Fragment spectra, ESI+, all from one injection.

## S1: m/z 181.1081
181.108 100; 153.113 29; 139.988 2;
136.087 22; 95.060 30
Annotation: The ion is C8H13N4O+. RT 0.3 min.
Assigned peaks: 181.108 precursor; 153.113 C7H13N4+ (loss of CO); 136.087 C7H10N3+ (loss of CH3NO); 95.060 C5H7N2+ (loss of C3H6N2O)

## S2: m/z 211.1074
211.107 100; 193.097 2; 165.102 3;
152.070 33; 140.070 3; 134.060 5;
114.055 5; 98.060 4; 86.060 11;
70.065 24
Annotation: Ion C10H15N2O3+, likely [M+H]+ of C10H14N2O3; structure open. Likely class: Carboxylic acids and derivatives. RT 0.4 min.
Ranked candidates for C10H14N2O3 [M+H]+: Cyclic-Pro-hyp, O=C1C2CC(O)CN2C(=O)C2CCCN12 45%; other 55%
Assigned peaks: 211.107 precursor; 193.097 C10H13N2O2+ (loss of H2O); 165.102 C9H13N2O+ (loss of CH2O2); 152.070 C8H10NO2+ (loss of C2H5NO); 140.070 C7H10NO2+ (loss of C3H5NO); 134.060 C8H8NO+ (loss of C2H7NO2); 114.055 C5H8NO2+ (loss of C5H7NO); 98.060 C5H8NO+; 86.060 C4H8NO+; 70.065 C4H8N+

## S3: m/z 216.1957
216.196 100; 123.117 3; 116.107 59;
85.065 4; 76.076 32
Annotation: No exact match. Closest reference: 4-Hydroxy-1-(2-hydroxyethyl)-2,2,6,6-tetramethylpiperidine, CC1(C)CC(O)CC(C)(C)N1CCO ([M+H]+ 202.1802), shifted by +14.0157 (+CH2). Likely C12H25NO2, observed as [M+H]+. The scaffold is a hypothesis. RT 0.5 min.
Assigned peaks: 216.196 precursor; 123.117 C9H15+ (loss of C3H11NO2); 116.107 C6H14NO+; 85.065 C5H9O+; 76.076 C3H10NO+

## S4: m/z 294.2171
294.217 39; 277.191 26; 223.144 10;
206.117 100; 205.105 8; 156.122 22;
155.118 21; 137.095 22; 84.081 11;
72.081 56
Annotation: The ion is C16H28N3O2+. RT 0.5 min.
Assigned peaks: 294.217 precursor; 277.191 C16H25N2O2+ (loss of NH3); 223.144 C12H19N2O2+ (loss of C4H9N); 206.117 C12H16NO2+ (loss of C4H12N2); 155.118 C8H15N2O+; 137.095 C7H11N3+•; 84.081 C5H10N+; 72.081 C4H10N+

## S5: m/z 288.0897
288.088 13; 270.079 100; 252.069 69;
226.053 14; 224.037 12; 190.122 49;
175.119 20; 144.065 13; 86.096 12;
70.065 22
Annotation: Ion C12H18NO5S+, likely [M+H]+ of C12H17NO5S; structure open. RT 0.5 min.
Ranked candidates for C12H17NO5S [M+H]+: O=C(O)CCCCCNc1ccc(S(=O)(=O)O)cc1 (in silico) 14%; other 86%
Assigned peaks: 288.088 precursor; 270.079 C12H16NO4S+ (loss of H2O); 252.069 C12H14NO3S+ (loss of 2 H2O); 226.053 C10H12NO3S+ (loss of C2H6O2); 224.037 C10H10NO3S+ (loss of C2H8O2); 190.122 C12H16NO+ (loss of H2O4S); 144.065 C6H10NO3+; 86.096 C5H12N+; 70.065 C4H8N+

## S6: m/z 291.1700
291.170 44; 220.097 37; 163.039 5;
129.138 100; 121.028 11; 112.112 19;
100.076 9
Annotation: Ion C16H23N2O3+, likely [M+H]+ of C16H22N2O3; structure open. RT 0.6 min.
Assigned peaks: 291.170 precursor; 220.097 C12H14NO3+ (loss of C4H9N); 163.039 C9H7O3+; 129.138 C7H17N2+; 121.028 C7H5O2+; 112.112 C7H14N+; 100.076 C5H10NO+

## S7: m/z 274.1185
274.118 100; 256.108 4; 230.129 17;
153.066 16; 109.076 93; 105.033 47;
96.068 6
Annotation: Ion C14H16N3O3+, likely [M+H]+ of C14H15N3O3; structure open. Likely class: Benzene and substituted derivatives. RT 0.7 min.
Ranked candidates for C14H15N3O3 [M+H]+: Cn1cncc1CC(NC(=O)c1ccccc1)C(=O)O (in silico) 20%; other 80%
Assigned peaks: 274.118 precursor; 256.108 C14H14N3O2+ (loss of H2O); 230.129 C13H16N3O+ (loss of CO2); 153.066 C7H9N2O2+; 109.076 C6H9N2+; 105.033 C7H5O+

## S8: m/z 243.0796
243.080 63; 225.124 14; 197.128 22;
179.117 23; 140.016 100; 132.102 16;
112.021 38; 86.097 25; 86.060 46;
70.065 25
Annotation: Ion C10H15N2O3S+, likely [M+H]+ of C10H14N2O3S; structure open. RT 0.7 min.
Assigned peaks: 243.080 precursor; 179.117 C10H15N2O+ (loss of O2S); 140.016 C6H6NOS+; 112.021 C5H6NS+; 86.097 C5H12N+; 86.060 C4H8NO+; 70.065 C4H8N+

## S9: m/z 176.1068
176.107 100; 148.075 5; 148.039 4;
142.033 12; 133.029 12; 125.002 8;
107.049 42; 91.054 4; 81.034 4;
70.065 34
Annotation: Ion C11H14NO+, likely [M+H]+ of C11H13NO; structure open. RT 0.7 min.
Assigned peaks: 176.107 precursor; 148.075 C9H10NO+ (loss of C2H4); 107.049 C7H7O+ (loss of C4H7N); 91.054 C7H7+ (loss of C4H7NO); 81.034 C5H5O+ (loss of C6H9N); 70.065 C4H8N+

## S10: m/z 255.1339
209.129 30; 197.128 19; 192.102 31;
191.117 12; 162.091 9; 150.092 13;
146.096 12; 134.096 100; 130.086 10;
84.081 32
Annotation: Ion C12H19N2O4+, likely [M+H]+ of C12H18N2O4; structure open. RT 0.8 min.
Ranked candidates for C12H18N2O4 [M+H]+: pyrraline, NC(CCCCn1c(C=O)ccc1CO)C(=O)O 9%; NC(CCCCn1cccc1C(=O)CO)C(=O)O (in silico) 5%; other 86%
Assigned peaks: 209.129 C11H17N2O2+ (loss of CH2O2); 197.128 C10H17N2O2+ (loss of C2H2O2); 192.102 C11H14NO2+ (loss of CH5NO2); 191.117 C11H15N2O+ (loss of CH2O2 + H2O); 162.091 C10H12NO+ (loss of C2H7NO3); 150.092 C9H12NO+; 146.096 C10H12N+; 134.096 C9H12N+; 130.086 C6H12NO2+; 84.081 C5H10N+

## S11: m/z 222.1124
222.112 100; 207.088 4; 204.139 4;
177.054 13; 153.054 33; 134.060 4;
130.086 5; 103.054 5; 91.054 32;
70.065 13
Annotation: The ion is C12H16NO3+. RT 1.0 min.
Assigned peaks: 222.112 precursor; 207.088 C11H13NO3+•; 177.054 C10H9O3+ (loss of C2H7N); 153.054 C8H9O3+ (loss of C4H7N); 134.060 C8H8NO+ (loss of C4H8O2); 130.086 C6H12NO2+ (loss of C6H4O); 103.054 C8H7+; 91.054 C7H7+; 70.065 C4H8N+

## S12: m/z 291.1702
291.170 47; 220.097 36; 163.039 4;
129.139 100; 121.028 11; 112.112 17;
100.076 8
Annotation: Ion C16H23N2O3+, likely [M+H]+ of C16H22N2O3; structure open. RT 1.0 min.
Assigned peaks: 291.170 precursor; 220.097 C12H14NO3+ (loss of C4H9N); 163.039 C9H7O3+; 129.139 C7H17N2+; 121.028 C7H5O2+; 112.112 C7H14N+; 100.076 C5H10NO+

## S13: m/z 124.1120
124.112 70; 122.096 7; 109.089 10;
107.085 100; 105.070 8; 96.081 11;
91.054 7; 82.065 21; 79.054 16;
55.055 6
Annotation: The ion is C8H14N+. RT 1.1 min.
Assigned peaks: 124.112 precursor; 107.085 C8H11+ (loss of NH3); 96.081 C6H10N+ (loss of C2H4); 82.065 C5H8N+ (loss of C3H6); 79.054 C6H7+ (loss of C2H7N); 55.055 C4H7+ (loss of C4H7N)

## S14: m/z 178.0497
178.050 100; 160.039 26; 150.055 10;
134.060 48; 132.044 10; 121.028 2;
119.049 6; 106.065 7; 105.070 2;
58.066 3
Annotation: Ion C9H8NO3+, likely [M+H]+ of C9H7NO3; structure open. Likely class: Indoles and derivatives. RT 1.2 min.
Assigned peaks: 178.050 precursor; 160.039 C9H6NO2+ (loss of H2O); 150.055 C8H8NO2+ (loss of CO); 134.060 C8H8NO+ (loss of CO2); 132.044 C8H6NO+ (loss of CH2O2); 121.028 C7H5O2+ (loss of C2H3NO); 119.049 C8H7O+ (loss of CHNO2); 106.065 C7H8N+ (loss of C2O3)

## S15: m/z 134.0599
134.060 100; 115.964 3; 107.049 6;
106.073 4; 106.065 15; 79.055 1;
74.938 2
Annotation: The ion is C8H8NO+. RT 1.2 min.
Ranked candidates for C8H7NO [M+H]+: 5-hydroxyindole, Oc1ccc2[nH]ccc2c1 10%; 1-Benzofuran-5-amine, Nc1ccc2occc2c1 3%; other 87%
Assigned peaks: 134.060 precursor; 107.049 C7H7O+ (loss of HCN); 106.065 C7H8N+ (loss of CO); 79.055 C6H7+ (loss of C2HNO)

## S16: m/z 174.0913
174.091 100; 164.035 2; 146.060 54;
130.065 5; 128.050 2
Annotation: The ion is C11H12NO+. RT 1.2 min.
Assigned peaks: 174.091 precursor; 146.060 C9H8NO+ (loss of C2H4); 130.065 C9H8N+ (loss of C2H4O); 128.050 C9H6N+ (loss of C2H6O)

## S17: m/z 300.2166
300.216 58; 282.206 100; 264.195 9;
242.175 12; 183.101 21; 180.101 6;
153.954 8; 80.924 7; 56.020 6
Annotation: The ion is C16H30NO4+. RT 1.2 min.
Assigned peaks: 300.216 precursor; 282.206 C16H28NO3+ (loss of H2O); 264.195 C16H26NO2+ (loss of 2 H2O); 242.175 C13H24NO3+ (loss of C3H6O); 183.101 C10H15O3+

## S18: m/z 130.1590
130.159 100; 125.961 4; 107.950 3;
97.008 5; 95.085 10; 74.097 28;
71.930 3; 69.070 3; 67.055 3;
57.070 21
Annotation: The ion is C8H20N+. Likely class: Organonitrogen compounds. RT 1.2 min.
Assigned peaks: 130.159 precursor; 74.097 C4H12N+ (loss of C4H8); 69.070 C5H9+ (loss of C3H11N); 57.070 C4H9+ (loss of C4H11N)

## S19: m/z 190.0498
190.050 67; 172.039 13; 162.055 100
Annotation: Ion C10H8NO3+, likely [M+H]+ of C10H7NO3; structure open. RT 1.3 min.
Ranked candidates for C10H7NO3 [M+H]+: Kynurenic acid, O=C(O)c1cc(=O)c2ccccc2[nH]1 34%; 8-hydroxy-2-quinolinecarboxylic acid, O=C(O)c1ccc2cccc(O)c2n1 7%; other 59%
Assigned peaks: 190.050 precursor; 172.039 C10H6NO2+ (loss of H2O); 162.055 C9H8NO2+ (loss of CO)

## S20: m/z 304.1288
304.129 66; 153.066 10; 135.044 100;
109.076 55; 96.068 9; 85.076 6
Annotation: Ion C15H18N3O4+, likely [M+H]+ of C15H17N3O4; structure open. RT 1.4 min.
Assigned peaks: 304.129 precursor; 153.066 C7H9N2O2+; 135.044 C8H7O2+; 109.076 C6H9N2+; 85.076 C4H9N2+

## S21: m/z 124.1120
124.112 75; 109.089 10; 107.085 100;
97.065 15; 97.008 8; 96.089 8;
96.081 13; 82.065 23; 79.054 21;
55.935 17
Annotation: The ion is C8H14N+. RT 1.5 min.
Assigned peaks: 124.112 precursor; 107.085 C8H11+ (loss of NH3); 96.081 C6H10N+ (loss of C2H4); 82.065 C5H8N+ (loss of C3H6); 79.054 C6H7+ (loss of C2H7N)

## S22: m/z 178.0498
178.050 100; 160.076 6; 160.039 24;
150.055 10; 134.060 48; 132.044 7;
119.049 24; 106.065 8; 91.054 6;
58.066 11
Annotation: Ion C9H8NO3+, likely [M+H]+ of C9H7NO3; structure open. Likely class: Indoles and derivatives. RT 1.5 min.
Assigned peaks: 178.050 precursor; 160.039 C9H6NO2+ (loss of H2O); 150.055 C8H8NO2+ (loss of CO); 134.060 C8H8NO+ (loss of CO2); 132.044 C8H6NO+ (loss of CH2O2); 119.049 C8H7O+ (loss of CHNO2); 106.065 C7H8N+ (loss of C2O3); 91.054 C7H7+ (loss of C2HNO3)

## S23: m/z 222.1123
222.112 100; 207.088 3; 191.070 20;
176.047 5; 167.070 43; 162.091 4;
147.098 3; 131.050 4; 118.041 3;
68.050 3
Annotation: The ion is C12H16NO3+. RT 1.7 min.
Assigned peaks: 222.112 precursor; 191.070 C11H11O3+ (loss of CH5N); 176.047 C10H8O3+•; 167.070 C9H11O3+ (loss of C3H5N); 162.091 C10H12NO+ (loss of C2H4O2); 131.050 C9H7O+ (loss of C3H9NO2); 68.050 C4H6N+

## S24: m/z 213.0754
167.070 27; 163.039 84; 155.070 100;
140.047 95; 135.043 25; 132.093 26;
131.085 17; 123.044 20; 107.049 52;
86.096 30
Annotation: Best formula C10H12O5 as [M+H]+; not identified further. RT 1.9 min.
Assigned peaks: 167.070 C9H11O3+ (loss of CH2O2); 163.039 C9H7O3+ (loss of CH6O2); 155.070 C8H11O3+ (loss of C2H2O2); 140.047 C7H8O3+•; 135.043 C8H7O2+ (loss of C2H6O3); 123.044 C7H7O2+ (loss of C3H6O3); 107.049 C7H7O+

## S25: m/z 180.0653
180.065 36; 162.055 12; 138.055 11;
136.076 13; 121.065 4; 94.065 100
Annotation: [M+H]+ of 4-Acetamidobenzoic acid (C9H9NO3); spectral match. CC(=O)Nc1ccc(C(=O)O)cc1. Class: Benzenoids / Benzene and substituted derivatives. RT 2.1 min.
Assigned peaks: 180.065 precursor; 162.055 C9H8NO2+ (loss of H2O); 138.055 C7H8NO2+ (loss of C2H2O); 136.076 C8H10NO+ (loss of CO2); 94.065 C6H8N+ (loss of C3H2O3)

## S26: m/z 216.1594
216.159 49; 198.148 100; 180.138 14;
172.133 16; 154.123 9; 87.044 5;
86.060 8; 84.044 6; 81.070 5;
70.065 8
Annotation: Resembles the [M+H]+ spectrum of swainsonine (OC1CN2CCCC(O)C2C1O, m/z 174.1125); the precursor differs by +C3H6. Likely C11H21NO3, observed as [M+H]+. The scaffold is a hypothesis. RT 2.1 min.
Assigned peaks: 216.159 precursor; 198.148 C11H20NO2+ (loss of H2O); 180.138 C11H18NO+ (loss of 2 H2O); 154.123 C9H16NO+ (loss of C2H6O2); 86.060 C4H8NO+; 81.070 C6H9+; 70.065 C4H8N+

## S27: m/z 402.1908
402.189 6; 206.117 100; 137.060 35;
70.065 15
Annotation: Formula only (level 4): ion C22H28NO6+; adduct uncertain. RT 2.2 min.
Assigned peaks: 402.189 precursor; 206.117 C12H16NO2+; 137.060 C8H9O2+; 70.065 C4H8N+

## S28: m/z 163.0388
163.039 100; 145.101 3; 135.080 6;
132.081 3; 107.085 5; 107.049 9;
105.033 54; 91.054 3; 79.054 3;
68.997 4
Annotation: The ion is C9H7O3+. RT 2.3 min.
Assigned peaks: 163.039 precursor; 107.049 C7H7O+ (loss of C2O2); 105.033 C7H5O+ (loss of C2H2O2); 91.054 C7H7+ (loss of C2O3); 79.054 C6H7+ (loss of C3O3); 68.997 C3HO2+ (loss of C6H6O)

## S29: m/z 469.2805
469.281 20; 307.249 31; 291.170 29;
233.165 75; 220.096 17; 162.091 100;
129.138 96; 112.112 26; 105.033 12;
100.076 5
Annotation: Ion C26H37N4O4+, likely [M+H]+ of C26H36N4O4; structure open. Likely class: Benzene and substituted derivatives. RT 2.5 min.
Assigned peaks: 469.281 precursor; 307.249 C17H31N4O+; 291.170 C16H23N2O3+; 233.165 C14H21N2O+; 220.096 C12H14NO3+; 162.091 C10H12NO+; 129.138 C7H17N2+; 112.112 C7H14N+; 105.033 C7H5O+; 100.076 C5H10NO+

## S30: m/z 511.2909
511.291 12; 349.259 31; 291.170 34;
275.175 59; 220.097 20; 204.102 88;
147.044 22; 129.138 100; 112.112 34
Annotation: Ion C28H39N4O5+, likely [M+H]+ of C28H38N4O5; structure open. Likely class: Cinnamic acids and derivatives. RT 2.6 min.
Ranked candidates for C28H38N4O5 [M+H]+: NCCCNCCCCNCCCN(C(=O)C=Cc1ccc(O)cc1)C(=O)C=Cc1ccc(O)c(O)c1 27%; O=C(C=Cc1ccc(O)cc1)NCCCNCCCCNCCCNC(=O)C=Cc1ccc(O)c(O)c1 (in silico) 7%; other 66%
Assigned peaks: 511.291 precursor; 349.259 C19H33N4O2+; 291.170 C16H23N2O3+; 275.175 C16H23N2O2+; 220.097 C12H14NO3+; 204.102 C12H14NO2+; 147.044 C9H7O2+; 129.138 C7H17N2+; 112.112 C7H14N+

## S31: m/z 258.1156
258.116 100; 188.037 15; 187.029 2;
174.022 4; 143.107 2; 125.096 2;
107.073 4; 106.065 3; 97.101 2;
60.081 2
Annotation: Ion C12H20NO3S+, likely [M+H]+ of C12H19NO3S; structure open. Likely class: Benzene and substituted derivatives. RT 2.6 min.
Ranked candidates for C12H19NO3S [M+H]+: CCCCCCc1ccc(S(=O)(=O)O)cc1N (in silico) 7%; 5-amino-2-hexylbenzenesulfonic acid, CCCCCCc1ccc(N)cc1S(=O)(=O)O 7%; CCCCCNc1cc(S(=O)(=O)O)ccc1C (in silico) 4%; other 82%
Assigned peaks: 258.116 precursor; 188.037 C7H10NO3S+ (loss of C5H10); 187.029 C7H9NO3S+•; 174.022 C6H8NO3S+ (loss of C6H12); 143.107 C8H15O2+; 125.096 C8H13O+; 107.073 C7H9N+•; 106.065 C7H8N+; 97.101 C7H13+; 60.081 C3H10N+

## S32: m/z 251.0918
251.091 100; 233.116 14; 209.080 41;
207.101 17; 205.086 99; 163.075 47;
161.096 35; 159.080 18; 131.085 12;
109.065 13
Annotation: The ion is C13H15O5+. Another ion of the same compound would help confirm this. RT 2.6 min.
Assigned peaks: 251.091 precursor; 209.080 C11H13O4+ (loss of C2H2O); 207.101 C12H15O3+ (loss of CO2); 205.086 C12H13O3+ (loss of CH2O2); 163.075 C10H11O2+ (loss of C3H4O3); 161.096 C11H13O+ (loss of C2H2O4); 159.080 C11H11O+ (loss of C2H4O4); 131.085 C10H11+; 109.065 C7H9O+

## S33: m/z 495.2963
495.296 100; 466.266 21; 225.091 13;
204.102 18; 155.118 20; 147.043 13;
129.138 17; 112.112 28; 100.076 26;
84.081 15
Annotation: Ion C28H39N4O4+, likely [M+H]+ of C28H38N4O4; structure open. Likely class: Macrolactams. RT 2.6 min.
Ranked candidates for C28H38N4O4 [M+H]+: O=C1CC2NCCCNCCCCN(CCCN1)C(=O)CCc1ccc(O)c(c1)Oc1ccc2cc1 (in silico) 17%; O=C1CC2NCCCNCCCCN(CCCN1)C(=O)C(Cc1ccc(O)cc1)c1cc2ccc1O (in silico) 3%; other 80%
Assigned peaks: 495.296 precursor; 225.091 C15H13O2+; 204.102 C12H14NO2+; 155.118 C8H15N2O+; 147.043 C9H7O2+; 129.138 C7H17N2+; 112.112 C7H14N+; 100.076 C5H10NO+; 84.081 C5H10N+

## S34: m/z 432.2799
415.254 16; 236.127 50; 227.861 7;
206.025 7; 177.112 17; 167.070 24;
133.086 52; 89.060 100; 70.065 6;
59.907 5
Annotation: The ion is C18H42NO10+. Likely class: Organooxygen compounds. RT 2.7 min.
Assigned peaks: 415.254 C18H39O10+ (loss of NH3); 236.127 C13H18NO3+; 177.112 C8H17O4+; 167.070 C9H11O3+; 89.060 C4H9O2+

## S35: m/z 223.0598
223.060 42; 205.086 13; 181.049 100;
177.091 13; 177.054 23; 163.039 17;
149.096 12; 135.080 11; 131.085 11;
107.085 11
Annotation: The ion is C11H11O5+. RT 2.7 min.
Assigned peaks: 223.060 precursor; 181.049 C9H9O4+ (loss of C2H2O); 177.054 C10H9O3+ (loss of CH2O2); 163.039 C9H7O3+ (loss of C2H4O2); 135.080 C9H11O+ (loss of C2O4); 107.085 C8H11+

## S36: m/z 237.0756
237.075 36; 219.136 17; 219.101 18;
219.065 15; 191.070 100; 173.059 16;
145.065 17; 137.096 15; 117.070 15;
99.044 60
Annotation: The ion is C12H13O5+. RT 2.7 min.
Assigned peaks: 237.075 precursor; 219.065 C12H11O4+ (loss of H2O); 191.070 C11H11O3+ (loss of CH2O2); 173.059 C11H9O2+ (loss of CH2O2 + H2O); 145.065 C10H9O+ (loss of C2H4O4); 137.096 C9H13O+ (loss of C3O4); 117.070 C9H9+; 99.044 C5H7O2+

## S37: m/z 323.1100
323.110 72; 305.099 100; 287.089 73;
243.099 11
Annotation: The ion is C14H20NaO7+. RT 2.8 min.
Assigned peaks: 323.110 precursor; 305.099 C14H18NaO6+ (loss of H2O); 243.099 C13H16NaO3+ (loss of CH4O4)

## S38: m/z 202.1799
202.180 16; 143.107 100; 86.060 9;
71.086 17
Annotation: The ion is C11H24NO2+. Likely class: Organonitrogen compounds. RT 2.8 min.
Assigned peaks: 202.180 precursor; 143.107 C8H15O2+ (loss of C3H9N); 86.060 C4H8NO+; 71.086 C5H11+

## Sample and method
Source given for the study: environmental samples
MS platform: Q Exactive
Preparation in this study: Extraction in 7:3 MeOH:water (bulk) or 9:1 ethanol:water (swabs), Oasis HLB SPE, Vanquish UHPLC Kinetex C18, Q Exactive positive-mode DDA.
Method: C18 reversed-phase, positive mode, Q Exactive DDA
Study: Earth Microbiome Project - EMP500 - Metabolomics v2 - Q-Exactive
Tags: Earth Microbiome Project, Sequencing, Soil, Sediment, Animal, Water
